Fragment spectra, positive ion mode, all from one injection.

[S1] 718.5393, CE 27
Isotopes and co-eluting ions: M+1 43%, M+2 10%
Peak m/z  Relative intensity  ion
577.5160  100  C37H69O4+ (C2H8NO4P lost)
184.0723  17  C5H15NO4P+
265.2510  5  C18H33O+
95.0852  5  C7H11+
239.2355  4  C16H31O+
ID: Ion formula C39H77NO8P+; adduct and structure open. Estimated probability 1.00. RT 11.4 min.

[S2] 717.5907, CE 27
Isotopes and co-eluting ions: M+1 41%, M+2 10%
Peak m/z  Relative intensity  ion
184.0722  100  C5H15NO4P+
576.5034  14
ID: Likely formula C40H81N2O6P ([M+H]+, ion C40H82N2O6P+). Class: Sphingolipids. Estimated probability 1.00. RT 11.5 min.

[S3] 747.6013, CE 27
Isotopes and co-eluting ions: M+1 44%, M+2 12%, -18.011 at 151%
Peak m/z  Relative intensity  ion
184.0722  100  C5H15NO4P+
ID: Ion formula C41H84N2O7P+; adduct and structure open. This ion alone may not settle the call. Estimated probability 0.93. RT 11.5 min.

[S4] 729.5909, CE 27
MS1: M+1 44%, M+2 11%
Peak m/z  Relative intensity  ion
184.0722  100  C5H15NO4P+
ID: Lipid SM 36:2;O2 (C41H81N2O6P, [M+H]+); chains and positions are not fixed. Estimated probability 0.97. RT 11.5 min.

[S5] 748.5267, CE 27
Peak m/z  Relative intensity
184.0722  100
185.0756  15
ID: Ion formula C41H76NNaO7P+; adduct and structure open. Class: Glycerophospholipids. This ion alone may not settle the call. Estimated probability 0.96. RT 11.5 min.

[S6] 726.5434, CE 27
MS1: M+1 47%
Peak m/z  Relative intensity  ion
335.2559  100  C21H35O3+
392.2899  30  C20H43NO4P+
337.2714  23  C21H37O3+
95.0851  9  C7H11+
294.3137  8  C20H40N+
81.0695  6  C6H9+
390.2745  6  C20H41NO4P+
307.2975  6  C21H39O+
121.1006  6  C9H13+
109.1007  5  C8H13+
135.1161  4  C10H15+
ID: Ion formula C41H77NO7P+; adduct and structure open. Class: Glycerophospholipids. Estimated probability 0.98. RT 11.6 min.

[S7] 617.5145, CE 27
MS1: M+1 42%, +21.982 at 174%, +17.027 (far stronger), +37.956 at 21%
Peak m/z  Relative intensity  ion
617.5098  100  C39H69O5+ precursor
599.4996  34  C39H67O4+ (H2O lost)
339.2870  23  C21H39O3+
525.4634  16  C36H61O2+ (C3H8O3 lost)
95.0851  16  C7H11+
337.2713  15  C21H37O3+
261.2195  14  C18H29O+
335.2557  13  C21H35O3+
543.4738  12  C36H63O3+ (C3H6O2 lost)
109.1006  11  C8H13+
81.0695  11  C6H9+
121.1005  9  C9H13+
135.1161  9  C10H15+
123.1161  8  C9H15+
ID: Tentative composition C39H69O5+. Estimated probability 0.70. RT 11.6 min.

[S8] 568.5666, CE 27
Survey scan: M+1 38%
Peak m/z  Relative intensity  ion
568.5639  100  C36H74NO3+ precursor
312.3243  19  C20H42NO+
283.2617  15  C18H35O2+
284.2932  13  C18H38NO+
311.2929  10  C20H39O2+
ID: Ion formula C36H74NO3+; adduct and structure open. Class: Fatty Acyls. Estimated probability 0.99. RT 11.6 min.

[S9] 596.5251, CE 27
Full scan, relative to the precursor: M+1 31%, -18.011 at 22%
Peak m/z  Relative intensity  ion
299.2559  100  C18H35O3+
337.2713  77  C21H37O3+
561.4839  54  C36H65O4+ (H2O + NH3 lost)
95.0851  10  C7H11+
339.3428  8
284.2646  7
263.2351  7  C18H31O+
109.1006  7  C8H13+
340.3459  7
81.0695  6  C6H9+
123.1161  5  C9H15+
225.2196  5  C15H29O+
245.2245  5  C18H29+
283.2612  4  C18H35O2+
ID: Fragments are those of a diacylglycerol. Mass fits DG 15:0_18:2, C36H66O5, as [M+NH4]+. RT 11.7 min.

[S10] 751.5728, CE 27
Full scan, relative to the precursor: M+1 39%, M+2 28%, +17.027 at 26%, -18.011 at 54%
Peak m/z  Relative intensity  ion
568.5026  100  C36H67NNaO2+ (C5H14NO4P lost)
692.4942  60  C38H72NNaO6P+ (C3H9N lost)
184.0721  44
751.5706  13  C41H81N2NaO6P+ precursor
185.0756  12
86.0960  12  C5H12N+
146.9808  9  C2H5NaO4P+
708.4979  6
186.0764  5
588.5389  5
164.0073  4  C2H8NNaO4P+
ID: Likely formula C41H81N2O6P ([M+Na]+, ion C41H81N2NaO6P+). Estimated probability 0.93. RT 11.7 min.

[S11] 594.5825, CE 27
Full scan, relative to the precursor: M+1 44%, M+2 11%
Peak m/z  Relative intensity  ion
594.5782  100  C38H76NO3+ precursor
338.3394  31  C22H44NO+
283.2612  24  C18H35O2+
356.3499  1  C22H46NO2+
ID: Ion formula C38H76NO3+; adduct and structure open. Estimated probability 0.98. RT 11.8 min.

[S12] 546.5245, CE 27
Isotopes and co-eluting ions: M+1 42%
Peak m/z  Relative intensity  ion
206.1889  100  C14H24N+
234.2200  28  C16H28N+
528.5105  5  C36H66NO+ (H2O lost)
ID: Ion formula C36H68NO2+; adduct and structure open. Estimated probability 1.00. RT 11.8 min.

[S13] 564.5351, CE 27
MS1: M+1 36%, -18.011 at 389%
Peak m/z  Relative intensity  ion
208.2045  100  C14H26N+
236.2356  27  C16H30N+
196.2046  23  C13H26N+
206.1889  20  C14H24N+
226.2150  11  C14H28NO+
546.5204  11  C36H68NO2+ (H2O lost)
224.2356  7  C15H30N+
534.5205  6  C35H68NO2+ (CH2O lost)
234.2199  5  C16H28N+
ID: Ion formula C36H70NO3+; adduct and structure open. Estimated probability 1.00. RT 11.9 min.

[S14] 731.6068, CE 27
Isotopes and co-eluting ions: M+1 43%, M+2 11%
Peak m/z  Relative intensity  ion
184.0722  100  C5H15NO4P+
ID: Ion formula C41H84N2O6P+; adduct and structure open. Estimated probability 1.00. RT 11.9 min.

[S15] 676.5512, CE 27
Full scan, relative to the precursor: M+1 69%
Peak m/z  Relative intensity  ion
379.2815  100  C23H39O4+
377.2659  28  C23H37O4+
599.4991  24  C39H67O4+ (C2H7NO2 lost)
381.2971  19  C23H41O4+
95.0850  12  C7H11+
263.2350  11  C18H31O+
261.2193  11  C18H29O+
81.0695  9  C6H9+
121.1004  7  C9H13+
109.1006  7  C8H13+
123.1160  6  C9H15+
135.1160  6  C10H15+
149.1316  5  C11H17+
147.1158  4  C11H15+
ID: Tentative composition C41H74NO6+. RT 12.0 min.

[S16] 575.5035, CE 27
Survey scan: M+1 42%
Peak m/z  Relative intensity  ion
575.4995  100  C37H67O4+ precursor
95.0850  31  C7H11+
109.1006  20  C8H13+
81.0695  20  C6H9+
263.2351  15  C18H31O+
123.1161  14  C9H15+
83.0851  10  C6H11+
313.2713  9  C19H37O3+
239.2353  9  C16H31O+
97.1007  7  C7H13+
137.1316  7  C10H17+
121.1004  7  C9H13+
85.1007  6  C6H13+
245.2247  6  C18H29+
ID: Ion formula C37H67O4+; adduct and structure open. Class: Glycerolipids. Estimated probability 0.99. RT 12.1 min.

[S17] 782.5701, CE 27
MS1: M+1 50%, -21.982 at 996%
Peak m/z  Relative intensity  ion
184.0721  100
599.4973  18  C37H68NaO4+ (C5H14NO4P lost)
146.9809  15  C2H5NaO4P+
723.4890  7  C39H73NaO8P+ (C3H9N lost)
577.5154  6
86.0960  6  C5H12N+
782.5624  6  C42H82NNaO8P+ precursor
ID: Ion formula C42H82NNaO8P+; adduct and structure open. Estimated probability 0.97. RT 12.3 min.

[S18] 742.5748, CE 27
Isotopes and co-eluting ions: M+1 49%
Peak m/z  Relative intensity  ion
337.2713  100  C21H37O3+
406.3053  29  C21H45NO4P+
308.3289  7  C21H42N+
95.0851  7  C7H11+
321.3130  6  C22H41O+
81.0695  5  C6H9+
601.5081  5
109.1006  4  C8H13+
ID: Ion formula C42H81NO7P+; adduct and structure open. Estimated probability 0.99. RT 12.3 min.

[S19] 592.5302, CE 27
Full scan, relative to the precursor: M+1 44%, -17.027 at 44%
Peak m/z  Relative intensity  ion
236.2356  100  C16H30N+
245.2246  25  C18H29+
224.2357  24  C15H30N+
263.2350  21  C18H31O+
95.0851  20  C7H11+
293.2454  16  C19H33O2+
109.1006  13  C8H13+
81.0695  13  C6H9+
574.5507  12
254.2460  11  C16H32NO+
123.1161  11  C9H15+
243.2090  8  C18H27+
121.1005  8  C9H13+
234.2201  8  C16H28N+
ID: Tentative composition C37H70NO4+. Estimated probability 0.60. RT 12.4 min.

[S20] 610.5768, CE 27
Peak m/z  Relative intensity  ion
313.2715  100  C19H37O3+
337.2714  74
236.2357  69  C16H30N+
575.4999  51
208.2046  30  C14H26N+
224.2358  16  C15H30N+
574.5523  14  C38H72NO2+ (2 H2O lost)
222.2201  11  C15H28N+
95.0851  10  C7H11+
254.2461  8  C16H32NO+
562.5524  7  C37H72NO2+ (CH4O2 lost)
109.1006  7  C8H13+
196.2047  7  C13H26N+
81.0695  7  C6H9+
ID: Ion formula C38H76NO4+; adduct and structure open. Estimated probability 0.91. RT 12.4 min.

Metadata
Sample origin: Helicoverpa armigera
Mass spectrometer: Thermo Fusion Tribrid Orbitrap
Run details: treatment: artificial diet (control); method: positive mode; time: mid response (12-24 h); material: whole larvae; medium: artificial diet; chromatography: Reversed phase; ACQUITY UPLC HSS T3 (100 x 2.1mm,1.8um)
Title: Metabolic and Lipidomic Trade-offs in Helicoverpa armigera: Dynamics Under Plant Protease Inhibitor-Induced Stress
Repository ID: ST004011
